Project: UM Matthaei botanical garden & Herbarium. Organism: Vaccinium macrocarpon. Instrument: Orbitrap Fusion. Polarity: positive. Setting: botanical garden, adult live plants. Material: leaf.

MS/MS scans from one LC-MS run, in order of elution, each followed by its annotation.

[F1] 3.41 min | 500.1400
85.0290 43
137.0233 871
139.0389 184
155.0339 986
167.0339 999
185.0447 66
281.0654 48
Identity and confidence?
Ion C21H26NO13+, likely [M+NH4]+ of C21H22O13; structure open. Estimated probability 0.99.
Chance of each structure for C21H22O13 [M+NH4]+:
  O=C(O)Cc1c(O)cc(OC2OC(CO)C(O)C(O)C2O)cc1OC(=O)c1ccc(O)c(O)c1: 0.15
  O=C(O)Cc1c(O)cc(O)cc1OC1OC(COC(=O)c2ccc(O)c(O)c2)C(O)C(O)C1O (in silico): 0.04
  other: 0.81

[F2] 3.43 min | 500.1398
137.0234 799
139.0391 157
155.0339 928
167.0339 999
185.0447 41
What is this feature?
Fragment formulas: 185.0447 C8H9O5+, 167.0339 C8H7O4+, 155.0339 C7H7O4+, 139.0391 C7H7O3+, 137.0234 C7H5O3+. Ion C21H26NO13+, likely [M+NH4]+ of C21H22O13; structure open. Estimated probability 0.99.
Chance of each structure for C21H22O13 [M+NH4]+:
  O=C(O)Cc1c(O)cc(OC2OC(CO)C(O)C(O)C2O)cc1OC(=O)c1ccc(O)c(O)c1: 0.15
  O=C(O)Cc1c(O)cc(O)cc1OC1OC(COC(=O)c2ccc(O)c(O)c2)C(O)C(O)C1O (in silico): 0.04
  other: 0.81

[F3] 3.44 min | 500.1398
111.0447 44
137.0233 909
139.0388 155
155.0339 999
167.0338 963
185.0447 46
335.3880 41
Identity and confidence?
Fragment formulas: 167.0338 C8H7O4+, 155.0339 C7H7O4+, 137.0233 C7H5O3+. Ion C21H26NO13+, likely [M+NH4]+ of C21H22O13; structure open. Estimated probability 0.99.
Chance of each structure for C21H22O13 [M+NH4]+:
  O=C(O)Cc1c(O)cc(OC2OC(CO)C(O)C(O)C2O)cc1OC(=O)c1ccc(O)c(O)c1: 0.15
  O=C(O)Cc1c(O)cc(O)cc1OC1OC(COC(=O)c2ccc(O)c(O)c2)C(O)C(O)C1O (in silico): 0.04
  other: 0.81

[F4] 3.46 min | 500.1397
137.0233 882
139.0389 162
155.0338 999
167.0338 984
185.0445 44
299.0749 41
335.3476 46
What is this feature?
Fragment formulas: 167.0338 C8H7O4+, 155.0338 C7H7O4+, 139.0389 C7H7O3+, 137.0233 C7H5O3+. Ion C21H26NO13+, likely [M+NH4]+ of C21H22O13; structure open. Estimated probability 0.99.
Chance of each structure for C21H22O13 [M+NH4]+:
  O=C(O)Cc1c(O)cc(OC2OC(CO)C(O)C(O)C2O)cc1OC(=O)c1ccc(O)c(O)c1: 0.15
  O=C(O)Cc1c(O)cc(O)cc1OC1OC(COC(=O)c2ccc(O)c(O)c2)C(O)C(O)C1O (in silico): 0.04
  other: 0.81

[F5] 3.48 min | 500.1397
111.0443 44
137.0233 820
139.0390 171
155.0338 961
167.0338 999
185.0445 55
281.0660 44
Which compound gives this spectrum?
Fragment formulas: 167.0338 C8H7O4+, 155.0338 C7H7O4+. Ion C21H26NO13+, likely [M+NH4]+ of C21H22O13; structure open. Estimated probability 0.99.
Chance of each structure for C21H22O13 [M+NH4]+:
  O=C(O)Cc1c(O)cc(OC2OC(CO)C(O)C(O)C2O)cc1OC(=O)c1ccc(O)c(O)c1: 0.15
  O=C(O)Cc1c(O)cc(O)cc1OC1OC(COC(=O)c2ccc(O)c(O)c2)C(O)C(O)C1O (in silico): 0.04
  other: 0.81

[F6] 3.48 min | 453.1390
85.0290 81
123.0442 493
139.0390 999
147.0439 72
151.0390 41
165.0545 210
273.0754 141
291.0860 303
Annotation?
Ion C21H25O11+, likely [M+H]+ of C21H24O11; structure open. Likely class: Flavonoids. Estimated probability 0.98.
Chance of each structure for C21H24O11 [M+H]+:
  Catechin 7-O-glucopyranoside, OCC1OC(Oc2cc(O)c3c(c2)OC(c2ccc(O)c(O)c2)C(O)C3)C(O)C(O)C1O: 0.50
  Catechin-5-O-glucoside, OCC1OC(Oc2cc(O)cc3c2CC(O)C(c2ccc(O)c(O)c2)O3)C(O)C(O)C1O: 0.17
  Catechin 4'-O-glucopyranoside, OCC1OC(Oc2ccc(C3Oc4cc(O)cc(O)c4CC3O)cc2O)C(O)C(O)C1O: 0.07
  Catechin 3'-glucoside, OCC1OC(Oc2cc(C3Oc4cc(O)cc(O)c4CC3O)ccc2O)C(O)C(O)C1O: 0.05
  other: 0.21

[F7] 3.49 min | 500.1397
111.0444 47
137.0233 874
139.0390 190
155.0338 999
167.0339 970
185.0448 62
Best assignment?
Assigned ions: 167.0339 C8H7O4+, 155.0338 C7H7O4+. Ion C21H26NO13+, likely [M+NH4]+ of C21H22O13; structure open. Estimated probability 0.99.
Chance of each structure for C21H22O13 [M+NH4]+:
  O=C(O)Cc1c(O)cc(OC2OC(CO)C(O)C(O)C2O)cc1OC(=O)c1ccc(O)c(O)c1: 0.15
  O=C(O)Cc1c(O)cc(O)cc1OC1OC(COC(=O)c2ccc(O)c(O)c2)C(O)C(O)C1O (in silico): 0.04
  other: 0.81

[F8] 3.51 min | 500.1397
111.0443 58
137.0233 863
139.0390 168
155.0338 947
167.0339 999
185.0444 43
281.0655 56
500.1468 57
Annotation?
Fragment formulas: 167.0339 C8H7O4+, 155.0338 C7H7O4+, 137.0233 C7H5O3+. Ion C21H26NO13+, likely [M+NH4]+ of C21H22O13; structure open. Estimated probability 0.99.
Chance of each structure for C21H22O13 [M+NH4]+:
  O=C(O)Cc1c(O)cc(OC2OC(CO)C(O)C(O)C2O)cc1OC(=O)c1ccc(O)c(O)c1: 0.15
  O=C(O)Cc1c(O)cc(O)cc1OC1OC(COC(=O)c2ccc(O)c(O)c2)C(O)C(O)C1O (in silico): 0.04
  other: 0.81

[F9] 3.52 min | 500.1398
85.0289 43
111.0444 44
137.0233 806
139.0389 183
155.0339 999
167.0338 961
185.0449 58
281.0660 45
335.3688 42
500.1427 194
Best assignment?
Peaks explained: 167.0338 C8H7O4+, 155.0339 C7H7O4+, 139.0389 C7H7O3+, 137.0233 C7H5O3+. Ion C21H26NO13+, likely [M+NH4]+ of C21H22O13; structure open. Estimated probability 0.99.
Chance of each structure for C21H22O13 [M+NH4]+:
  O=C(O)Cc1c(O)cc(OC2OC(CO)C(O)C(O)C2O)cc1OC(=O)c1ccc(O)c(O)c1: 0.15
  O=C(O)Cc1c(O)cc(O)cc1OC1OC(COC(=O)c2ccc(O)c(O)c2)C(O)C(O)C1O (in silico): 0.04
  other: 0.81

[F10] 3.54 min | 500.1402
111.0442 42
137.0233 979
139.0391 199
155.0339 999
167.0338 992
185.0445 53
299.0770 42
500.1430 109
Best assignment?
Ion C21H26NO13+, likely [M+NH4]+ of C21H22O13; structure open. Estimated probability 0.99.
Chance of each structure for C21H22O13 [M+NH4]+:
  O=C(O)Cc1c(O)cc(OC2OC(CO)C(O)C(O)C2O)cc1OC(=O)c1ccc(O)c(O)c1: 0.15
  O=C(O)Cc1c(O)cc(O)cc1OC1OC(COC(=O)c2ccc(O)c(O)c2)C(O)C(O)C1O (in silico): 0.04
  other: 0.81

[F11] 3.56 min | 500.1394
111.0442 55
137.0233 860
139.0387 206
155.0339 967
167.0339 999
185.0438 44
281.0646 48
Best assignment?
Fragment formulas: 167.0339 C8H7O4+, 155.0339 C7H7O4+, 137.0233 C7H5O3+. Ion C21H26NO13+, likely [M+NH4]+ of C21H22O13; structure open. Estimated probability 0.99.
Chance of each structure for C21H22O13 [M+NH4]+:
  O=C(O)Cc1c(O)cc(OC2OC(CO)C(O)C(O)C2O)cc1OC(=O)c1ccc(O)c(O)c1: 0.15
  O=C(O)Cc1c(O)cc(O)cc1OC1OC(COC(=O)c2ccc(O)c(O)c2)C(O)C(O)C1O (in silico): 0.04
  other: 0.81

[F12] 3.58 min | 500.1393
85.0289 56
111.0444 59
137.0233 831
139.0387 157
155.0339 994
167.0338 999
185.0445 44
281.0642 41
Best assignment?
Ion C21H26NO13+, likely [M+NH4]+ of C21H22O13; structure open. Estimated probability 0.99.
Chance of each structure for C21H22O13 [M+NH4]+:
  O=C(O)Cc1c(O)cc(OC2OC(CO)C(O)C(O)C2O)cc1OC(=O)c1ccc(O)c(O)c1: 0.15
  O=C(O)Cc1c(O)cc(O)cc1OC1OC(COC(=O)c2ccc(O)c(O)c2)C(O)C(O)C1O (in silico): 0.04
  other: 0.81

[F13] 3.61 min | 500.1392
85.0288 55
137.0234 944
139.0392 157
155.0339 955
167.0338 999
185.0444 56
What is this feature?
Peaks explained: 167.0338 C8H7O4+, 155.0339 C7H7O4+. Ion C21H26NO13+, likely [M+NH4]+ of C21H22O13; structure open. Estimated probability 0.99.
Chance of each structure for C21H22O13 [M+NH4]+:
  O=C(O)Cc1c(O)cc(OC2OC(CO)C(O)C(O)C2O)cc1OC(=O)c1ccc(O)c(O)c1: 0.15
  O=C(O)Cc1c(O)cc(O)cc1OC1OC(COC(=O)c2ccc(O)c(O)c2)C(O)C(O)C1O (in silico): 0.04
  other: 0.81

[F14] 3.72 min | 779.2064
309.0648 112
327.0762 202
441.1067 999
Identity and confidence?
Not annotated.

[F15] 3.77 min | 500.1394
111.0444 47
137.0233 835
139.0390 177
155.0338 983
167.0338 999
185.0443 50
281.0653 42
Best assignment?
Assigned ions: 167.0338 C8H7O4+, 155.0338 C7H7O4+, 137.0233 C7H5O3+. Ion C21H26NO13+, likely [M+NH4]+ of C21H22O13; structure open. Estimated probability 0.99.
Chance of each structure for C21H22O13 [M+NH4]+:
  O=C(O)Cc1c(O)cc(OC2OC(CO)C(O)C(O)C2O)cc1OC(=O)c1ccc(O)c(O)c1: 0.15
  O=C(O)Cc1c(O)cc(O)cc1OC1OC(COC(=O)c2ccc(O)c(O)c2)C(O)C(O)C1O (in silico): 0.04
  other: 0.81

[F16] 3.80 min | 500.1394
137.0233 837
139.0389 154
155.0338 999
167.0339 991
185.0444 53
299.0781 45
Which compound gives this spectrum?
Assigned ions: 167.0339 C8H7O4+, 155.0338 C7H7O4+. Ion C21H26NO13+, likely [M+NH4]+ of C21H22O13; structure open. Estimated probability 0.99.
Chance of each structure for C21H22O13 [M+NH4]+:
  O=C(O)Cc1c(O)cc(OC2OC(CO)C(O)C(O)C2O)cc1OC(=O)c1ccc(O)c(O)c1: 0.15
  O=C(O)Cc1c(O)cc(O)cc1OC1OC(COC(=O)c2ccc(O)c(O)c2)C(O)C(O)C1O (in silico): 0.04
  other: 0.81

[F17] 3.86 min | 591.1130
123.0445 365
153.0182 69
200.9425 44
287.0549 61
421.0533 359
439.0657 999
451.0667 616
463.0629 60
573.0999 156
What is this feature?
Assigned ions: 451.0667 C23H15O10+, 439.0657 C22H15O10+, 153.0182 C7H5O4+, 123.0445 C7H7O2+. Ion C30H23O13+, likely [M+H]+ of C30H22O13; structure open. Estimated probability 0.94.
Chance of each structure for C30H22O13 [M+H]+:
  O=C1c2c(O)cc(O)cc2OC2(c3ccc(O)c(O)c3)Oc3cc(O)c4c(c3C12O)OC(c1ccc(O)c(O)c1)C(O)C4 (in silico): 0.10
  O=C1c2c(O)cc(O)cc2OC12c1c(cc(O)c3c1OC(c1ccc(O)c(O)c1)C(O)C3)OC2(O)c1ccc(O)c(O)c1 (in silico): 0.04
  other: 0.86

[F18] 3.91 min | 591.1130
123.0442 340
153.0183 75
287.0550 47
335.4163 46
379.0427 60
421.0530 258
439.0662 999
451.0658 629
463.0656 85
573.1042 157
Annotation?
Ion C30H23O13+, likely [M+H]+ of C30H22O13; structure open. Estimated probability 0.94.
Chance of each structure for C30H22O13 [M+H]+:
  O=C1c2c(O)cc(O)cc2OC2(c3ccc(O)c(O)c3)Oc3cc(O)c4c(c3C12O)OC(c1ccc(O)c(O)c1)C(O)C4 (in silico): 0.10
  O=C1c2c(O)cc(O)cc2OC12c1c(cc(O)c3c1OC(c1ccc(O)c(O)c1)C(O)C3)OC2(O)c1ccc(O)c(O)c1 (in silico): 0.04
  other: 0.86
